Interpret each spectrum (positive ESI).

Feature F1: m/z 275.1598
54.0821,1; 84.0449,22 "C4H6NO+"; 86.0603,1 "C4H8NO+"; 86.0970,100 "C5H12N+"; 102.0550,2 "C4H8NO2+"; 103.9991,1; 130.0498,9 "C5H8NO3+"; 142.0499,1 "C6H8NO3+"; 146.1175,99 "C7H16NO2+"; 156.0655,1 "C7H10NO3+"; 169.0855,1 "C9H13O3+"; 184.1329,5 "C10H18NO2+"; 198.1127,5 "C10H16NO3+"; 212.1280,9 "C11H18NO3+"; 214.8702,9; 214.8835,18; 243.1333,1; 257.1501,1 "C12H21N2O4+"; 258.1335,16 "C12H20NO5+"; 275.1599,29 "C12H23N2O5+ (precursor)"
Identity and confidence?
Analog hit: gamma-Glutamylleucine | CC(C)CC(NC(=O)CCC(N)C(=O)O)C(=O)O | [M+H]+ | delta +14.0157 | +CH2. 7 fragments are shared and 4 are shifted. Likely C12H22N2O5, observed as [M+H]+. Probably one more CH2 (methylated form or homolog); the site is not known. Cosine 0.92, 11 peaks. Retention time: 204 s.

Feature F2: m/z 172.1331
67.0549,1; 69.0706,2; 71.0499,1; 89.9404,7; 107.9508,6; 109.1015,100 "C8H13+"; 125.9612,6; 126.1279,1; 127.1119,49 "C8H15O+"; 130.9665,18; 148.9770,42; 154.1226,2; 155.1066,4; 172.1332,6 "C9H18NO2+ (precursor)"
Annotation?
Ion formula C9H18NO2+; adduct and structure open. Estimated probability 1.00. Retention time: 217 s.

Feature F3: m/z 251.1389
59.0498,8 "C3H7O+"; 84.0449,15 "C4H6NO+"; 105.0702,100 "C8H9+"; 119.0858,6 "C9H11+"; 122.0965,88 "C8H12N+"; 130.0499,7 "C5H8NO3+"; 150.0910,5 "C9H12NO+"; 187.0276,11; 191.1068,5 "C12H15O2+"; 193.8575,5; 205.1228,10; 205.1339,18 "C12H17N2O+"; 220.9135,25; 220.9312,11; 220.9424,17; 220.9528,12; 233.1168,6; 234.1127,74 "C13H16NO3+"; 251.1393,73 "C13H19N2O3+ (precursor)"
What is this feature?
C13H19N2O3+; most likely C13H18N2O3 as [M+H]+. No structure assigned. Estimated probability 0.96. Retention time: 190 s.
Structure candidates for C13H18N2O3 [M+H]+, most likely first: 2-amino-5-oxo-5-(2-phenylethylamino)pentanoic acid, NC(CCC(=O)NCCc1ccccc1)C(=O)O (in silico), p=0.23 | something else, p=0.77

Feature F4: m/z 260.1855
71.0497,3; 83.0861,4; 95.0859,2; 99.0445,27 "C5H7O2+"; 107.0859,23 "C8H11+"; 109.0651,10 "C7H9O+"; 113.0962,2; 121.1013,3; 123.0806,48 "C8H11O+"; 123.1170,5 "C9H15+"; 125.0962,19 "C8H13O+"; 139.1119,3; 147.1170,3; 149.0961,26 "C10H13O+"; 151.0752,4; 165.1275,10 "C11H17O+"; 167.1067,29 "C10H15O2+"; 171.1160,2; 183.1381,22 "C11H19O2+"; 189.1276,7 "C13H17O+"; 207.1376,8 "C13H19O2+"; 214.1070,2; 220.8145,4; 220.8279,8; 225.1484,100 "C13H21O3+"; 226.9369,2; 228.1021,5; 260.1858,4 "C13H26NO4+ (precursor)"
What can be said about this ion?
C13H26NO4+; most likely C13H22O4 as [M+NH4]+. No structure assigned. Estimated probability 0.97. Retention time: 213 s.

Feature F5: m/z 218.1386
93.0704,1; 95.0860,1; 99.0445,18 "C5H7O2+"; 115.0392,1; 119.0857,2; 123.0807,5 "C8H11O+"; 125.0598,2; 126.0550,1; 127.0757,4; 128.9507,1; 137.0961,4; 141.0910,3; 144.0655,3; 147.0804,1; 153.9366,2; 155.1067,10 "C9H15O2+"; 158.0813,1; 165.0911,19 "C10H13O2+"; 176.9717,1; 183.1016,100 "C10H15O3+"; 201.1124,4
Best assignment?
Ion formula C10H20NO4+; adduct and structure open. Estimated probability 1.00. Retention time: 186 s.

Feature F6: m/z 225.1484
71.0498,12 "C4H7O+"; 99.0445,100 "C5H7O2+"; 101.9503,12; 107.0859,31 "C8H11+"; 109.0651,35 "C7H9O+"; 121.1013,17 "C9H13+"; 123.0806,35 "C8H11O+"; 123.1170,11 "C9H15+"; 125.0599,15 "C7H9O2+"; 125.0963,12 "C8H13O+"; 137.9708,13; 147.0309,10; 147.1170,12 "C11H15+"; 149.0962,25 "C10H13O+"; 151.1231,16; 156.0361,23; 160.9870,19; 165.1274,18 "C11H17O+"; 167.1067,54 "C10H15O2+"; 169.0497,18; 183.1380,52 "C11H19O2+"; 184.0972,12; 207.1013,12; 207.1380,21 "C13H19O2+"; 207.1855,98; 218.1848,11; 218.1984,19; 225.1483,74 "C13H21O3+ (precursor)"
Identity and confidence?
C13H21O3+; most likely C13H20O3 as [M+H]+. No structure assigned. Estimated probability 0.96. Retention time: 208 s.

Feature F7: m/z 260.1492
68.8815,3; 70.0294,4 "C3H4NO+"; 72.0331,3; 74.0243,36 "C2H4NO2+"; 81.0704,3; 83.0861,4 "C6H11+"; 97.1016,5 "C7H13+"; 107.0860,4 "C8H11+"; 123.1170,18 "C9H15+"; 125.0963,9 "C8H13O+"; 133.1012,8 "C10H13+"; 135.0808,3; 136.0622,4; 151.1115,4 "C10H15O+"; 153.0914,3; 157.9746,3; 169.1226,6 "C10H17O2+"; 171.1016,6 "C9H15O3+"; 187.1330,45 "C10H19O3+"; 189.1122,17 "C9H17O4+"; 196.1332,82 "C11H18NO2+"; 214.1438,100 "C11H20NO3+"; 224.1285,8 "C12H18NO3+"; 225.1122,8 "C12H17O4+"; 238.1861,3; 242.1391,17 "C12H20NO4+"; 242.1512,3; 260.1495,61 "C12H22NO5+ (precursor)"
Which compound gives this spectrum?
C12H22NO5+; most likely C12H21NO5 as [M+H]+. No structure assigned. Estimated probability 0.96. Retention time: 182 s.

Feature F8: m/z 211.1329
69.0342,13 "C4H5O+"; 85.0290,7 "C4H5O2+"; 95.0496,7 "C6H7O+"; 95.0861,7 "C7H11+"; 99.0445,13 "C5H7O2+"; 105.0703,9 "C8H9+"; 107.0859,7 "C8H11+"; 109.0652,10 "C7H9O+"; 109.1015,14 "C8H13+"; 119.0493,9; 121.0651,11 "C8H9O+"; 128.9510,20; 133.1014,9 "C10H13+"; 135.0806,11 "C9H11O+"; 137.0963,8 "C9H13O+"; 146.9613,22; 147.0805,11 "C10H11O+"; 147.1172,10 "C11H15+"; 151.1117,14 "C10H15O+"; 157.1012,12 "C12H13+"; 165.1273,6 "C11H17O+"; 169.1223,6 "C10H17O2+"; 169.9773,11; 175.1118,100 "C12H15O+"; 179.0819,11; 179.1545,11; 193.1224,66 "C12H17O2+"; 211.1332,82 "C12H19O3+ (precursor)"
Annotation?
Ion formula C12H19O3+; adduct and structure open. Estimated probability 1.00. Retention time: 192 s.

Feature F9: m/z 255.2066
81.0705,2; 95.0860,5 "C7H11+"; 99.0809,1; 115.1232,100 "C6H15N2+"; 123.0806,11 "C8H11O+"; 140.1069,1; 141.0005,2; 141.0910,11 "C8H13O2+"; 158.0271,3; 214.0896,2; 255.2066,67 "C14H27N2O2+ (precursor)"
Best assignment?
Ion formula C14H27N2O2+; adduct and structure open. Estimated probability 0.99. Retention time: 217 s.

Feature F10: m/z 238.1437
57.0706,2; 81.9985,2; 100.0077,1; 123.9732,1; 124.0396,2; 124.0667,1; 164.8362,2; 178.1223,2; 188.1067,2 "C12H14NO+"; 192.1380,5 "C12H18NO+"; 197.1175,1; 206.1175,3 "C12H16NO2+"; 218.1092,21; 220.0969,4; 220.1331,47 "C13H18NO2+"; 220.1690,2; 238.1436,100 "C13H20NO3+ (precursor)"
Annotation?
Ion formula C13H20NO3+; adduct and structure open. Estimated probability 0.96. Retention time: 180 s.

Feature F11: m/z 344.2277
52.0445,3; 86.0608,5; 89.0602,100 "C4H9O2+ from *CCOCCO"; 133.0860,70 "C6H13O3+ from *CCOCCOCCO"; 158.1177,5 "C8H16NO2+"; 177.1121,27 "C8H17O4+ from *CCOCCOCCOCCO"; 191.0344,4; 212.1641,6 "C12H22NO2+"; 220.0100,28; 235.8129,4; 239.1492,5 "C10H23O6+ from *OCCOCCOCCOCCOCCO"; 273.1508,4; 283.1763,4; 298.8059,4; 301.6978,6; 326.2334,5; 327.2011,78 "C14H31O8+"
What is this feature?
heptaethylene glycol, OCCOCCOCCOCCOCCOCCOCCO; C14H30O8, [M+NH4]+. No standard was run. Estimated probability 0.93. Retention time: 178 s.
Structure candidates for C14H30O8 [M+NH4]+, most likely first: heptaethylene glycol, OCCOCCOCCOCCOCCOCCOCCO, p=0.93 | something else, p=0.07

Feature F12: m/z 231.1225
55.0550,13 "C4H7+"; 57.0342,6 "C3H5O+"; 67.0549,5 "C5H7+"; 69.0706,9 "C5H9+"; 79.0552,4 "C6H7+"; 83.0861,74 "C6H11+"; 86.0970,3; 87.0809,3; 93.0704,4 "C7H9+"; 95.0860,7 "C7H11+"; 97.0654,3; 111.0808,50 "C7H11O+"; 121.0651,4; 121.1015,4; 129.0910,14 "C7H13O2+"; 138.1176,3; 139.0755,13 "C8H11O2+"; 139.1119,4 "C9H15O+"; 141.0006,7; 157.0860,27 "C8H13O3+"; 158.0271,9; 175.0965,100 "C8H15O4+"; 185.1332,4; 203.1065,3; 213.1121,54 "C11H17O4+"; 214.0898,7; 217.1052,45; 231.1233,82 "C11H19O5+ (precursor)"
Annotation?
Ion formula C11H19O5+; adduct and structure open. Estimated probability 0.99. Retention time: 209 s.
Structure candidates for C11H18O5 [M+H]+, most likely first: 8-(oxiran-2-ylmethoxy)-8-oxooctanoic acid, O=C(O)CCCCCCC(=O)OCC1CO1, p=0.24 | O=C1CCCCCCC(=O)OC(CO)CO1 (in silico), p=0.03 | something else, p=0.73

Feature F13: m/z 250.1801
134.0965,2; 158.0964,1; 172.1119,1; 186.1278,24 "C13H16N+"; 203.9384,1; 208.9438,2; 214.1590,47 "C15H20N+"; 226.9541,2; 232.1696,23 "C15H22NO+"; 250.1801,100 "C15H24NO2+ (precursor)"
Identity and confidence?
C15H24NO2+; most likely C15H23NO2 as [M+H]+. No structure assigned. Estimated probability 0.95. Retention time: 199 s.

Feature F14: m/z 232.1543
56.0501,4; 59.0143,2; 64.8846,2; 66.0708,2; 69.0705,3; 84.8665,3; 84.9869,2; 88.0959,2; 109.1016,7 "C8H13+"; 114.0913,3; 118.0500,4 "C4H8NO3+"; 137.0958,3; 154.1227,66 "C9H16NO+"; 159.0999,3; 165.0912,3; 172.1331,34 "C9H18NO2+"; 186.1489,100 "C10H20NO2+"; 191.0225,5; 197.1172,3; 200.1279,12 "C10H18NO3+"; 220.9115,13; 220.9285,5; 220.9398,10; 220.9503,5; 232.1541,45 "C11H22NO4+ (precursor)"
Identity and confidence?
Ion formula C11H22NO4+; adduct and structure open. Likely class: Carboxylic acids and derivatives. Estimated probability 1.00. Retention time: 195 s.

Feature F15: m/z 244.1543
67.0549,4; 70.0658,4 "C4H8N+"; 83.0861,7 "C6H11+"; 93.0705,4 "C7H9+"; 97.1015,18 "C7H13+"; 99.0446,4; 107.0857,14 "C8H11+"; 109.1015,6 "C8H13+"; 111.0442,6 "C6H7O2+"; 111.0808,4 "C7H11O+"; 124.1122,6 "C8H14N+"; 125.0962,31 "C8H13O+"; 135.0805,14 "C9H11O+"; 142.1226,11 "C8H16NO+"; 152.1071,7 "C9H14NO+"; 153.0911,14 "C9H13O2+"; 163.0750,4 "C10H11O2+"; 170.1175,100 "C9H16NO2+"; 171.1015,4; 189.1121,21 "C9H17O4+"; 216.1381,4; 220.9107,13; 220.9286,8; 220.9403,10; 220.9507,9; 228.1014,7; 229.1094,37; 244.1548,40 "C12H22NO4+ (precursor)"
What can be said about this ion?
Ion formula C12H22NO4+; adduct and structure open. Estimated probability 1.00. Retention time: 216 s.

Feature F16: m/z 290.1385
50.0112,1; 82.0658,4 "C5H8N+"; 93.0703,1 "C7H9+"; 105.0339,9 "C7H5O+ benzoyl"; 112.8720,1; 119.0490,1 "C8H7O+"; 124.1122,2 "C8H14N+"; 138.0550,3; 146.9841,1; 150.0914,3 "C9H12NO+"; 168.0656,1; 168.1019,77 "C9H14NO2+ from *C1CC2CCC(C1C(=O)O)N2C"; 217.0752,13; 272.1278,4 "C16H18NO3+"; 272.1625,1; 272.2013,1; 290.1384,100 "C16H20NO4+ (precursor)"
Best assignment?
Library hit: Benzoylecgonine; C16H19NO4; [M+H]+; CN1C2CCC1C(C(=O)O)C(OC(=O)c1ccccc1)C2. Stereochemistry is not determined. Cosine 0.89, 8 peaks. Retention time: 207 s.

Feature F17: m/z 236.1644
105.9638,1; 138.0547,1; 138.9170,1; 168.0653,1; 176.1197,3; 190.1228,1; 190.1590,16 "C13H20N+"; 195.0875,1; 218.1174,1; 218.1539,52 "C14H20NO+"; 219.1493,1; 220.8189,5; 236.1643,100 "C14H22NO2+ (precursor)"
Identity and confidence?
C14H22NO2+; most likely C14H21NO2 as [M+H]+. No structure assigned. Estimated probability 0.98. Retention time: 194 s.

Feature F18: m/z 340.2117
80.0501,9 "C5H6N+"; 84.9602,4; 88.0398,7 "C3H6NO2+"; 95.0860,5 "C7H11+"; 102.0553,3 "C4H8NO2+"; 140.0704,8 "C7H10NO2+"; 161.0961,4 "C11H13O+"; 166.0864,6 "C9H12NO2+"; 175.1118,2 "C12H15O+"; 198.1122,4 "C10H16NO3+"; 202.1226,4; 203.1065,2; 205.1224,5 "C13H17O2+"; 207.1380,2 "C13H19O2+"; 220.1332,4 "C13H18NO2+"; 230.1172,3; 234.1492,6 "C14H20NO2+"; 246.1485,2 "C15H20NO2+"; 248.1277,2; 262.1436,8 "C15H20NO3+"; 264.1591,5 "C15H22NO3+"; 276.1956,3 "C17H26NO2+"; 280.1542,42 "C15H22NO4+"; 294.1695,3; 304.1905,24 "C18H26NO3+"; 317.0563,4; 322.2012,25 "C18H28NO4+"; 340.2118,100 "C18H30NO5+ (precursor)"
Best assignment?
Ion formula C18H30NO5+; adduct and structure open. Estimated probability 0.99. Retention time: 196 s.

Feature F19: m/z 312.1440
74.0243,11 "C2H4NO2+"; 80.0501,5 "C5H6N+"; 88.0398,6 "C3H6NO2+"; 94.0656,2 "C6H8N+"; 95.0860,9 "C7H11+"; 119.0858,3 "C9H11+"; 126.0551,6 "C6H8NO2+"; 133.1012,4 "C10H13+"; 141.0911,2; 145.1012,2 "C11H13+"; 147.1168,2 "C11H15+"; 152.0707,4 "C8H10NO2+"; 157.1013,2 "C12H13+"; 161.0961,12 "C11H13O+"; 165.0910,2 "C10H13O2+"; 172.0605,2 "C7H10NO4+ from *C1CNC(C(=O)O)C1CC(=O)O"; 175.1118,6 "C12H15O+"; 191.1066,6 "C12H15O2+"; 193.1224,13 "C12H17O2+"; 198.0762,3 "C9H12NO4+"; 202.1226,6 "C13H16NO+"; 203.1066,6 "C13H15O2+"; 220.1331,12 "C13H18NO2+"; 230.1175,4 "C14H16NO2+"; 248.1281,16 "C14H18NO3+"; 266.1386,65 "C14H20NO4+"; 294.1334,7 "C15H20NO5+"; 312.1440,100 "C15H22NO6+ (precursor)"
What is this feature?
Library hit: 3-Pyrrolidineacetic acid, 2-carboxy-4-[(1Z,3E,5R)-5-carboxy-1-methyl-1,3-hexadien-1-yl]-, (2S,3S,4S)-; C15H21NO6; [M+H]+; CC(=CC=CC(C)C(=O)O)C1CNC(C(=O)O)C1CC(=O)O. Stereochemistry is not determined. Retention time: 185 s.

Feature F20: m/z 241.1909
81.0705,2; 84.0814,1; 95.0861,7 "C7H11+"; 99.0810,2; 101.1078,100 "C5H13N2+"; 123.0806,11 "C8H11O+"; 130.0864,2; 140.1071,1; 141.0910,15 "C8H13O2+"; 200.2006,1; 209.0918,2; 220.0069,5; 223.1080,2; 223.1799,2; 241.1910,75 "C13H25N2O2+ (precursor)"
Which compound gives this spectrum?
Ion formula C13H25N2O2+; adduct and structure open. Estimated probability 0.96. Retention time: 172 s.

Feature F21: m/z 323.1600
84.0450,19 "C4H6NO+"; 103.0544,1; 116.0709,2; 120.0810,100 "C8H10N+"; 121.0650,7 "C8H9O+"; 131.0492,3; 144.0655,9 "C6H10NO3+"; 163.0753,7 "C10H11O2+"; 180.1018,89 "C10H14NO2+"; 186.0913,4 "C12H12NO+"; 217.1065,1; 217.1199,2; 246.1125,6 "C14H16NO3+"; 306.1334,9 "C16H20NO5+"; 323.1606,12 "C16H23N2O5+ (precursor)"
What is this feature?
Ion formula C16H23N2O5+; adduct and structure open. Likely class: Carboxylic acids and derivatives. Estimated probability 1.00. Retention time: 188 s.

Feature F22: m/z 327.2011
89.0602,100 "C4H9O2+ from *CCOCCO"; 98.9846,2; 107.0706,4 "C4H11O3+ from *OCCOCCO"; 123.9526,2; 133.0860,59 "C6H13O3+ from *CCOCCOCCO"; 177.1120,20 "C8H17O4+ from *CCOCCOCCOCCO"; 177.9456,2; 184.2356,2; 216.0105,40; 239.1483,3; 242.9065,2; 265.2338,2; 283.1755,3; 301.6852,4; 301.7029,4; 327.2010,22 "C14H31O8+ (precursor)"
Which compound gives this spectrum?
heptaethylene glycol, OCCOCCOCCOCCOCCOCCOCCO; C14H30O8, [M+H]+. No standard was run. Estimated probability 0.94. Retention time: 178 s.
Structure candidates for C14H30O8 [M+H]+, most likely first: heptaethylene glycol, OCCOCCOCCOCCOCCOCCOCCO, p=0.94 | something else, p=0.06

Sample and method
Source given for the study: Synechococcus and Environmental
Instrument: Q-Exactive HF
Preparation in this study: DOM extracted on PPL solid phase; LC-MS/MS on Q-Exactive HF in positive mode, data-dependent MS2.
Run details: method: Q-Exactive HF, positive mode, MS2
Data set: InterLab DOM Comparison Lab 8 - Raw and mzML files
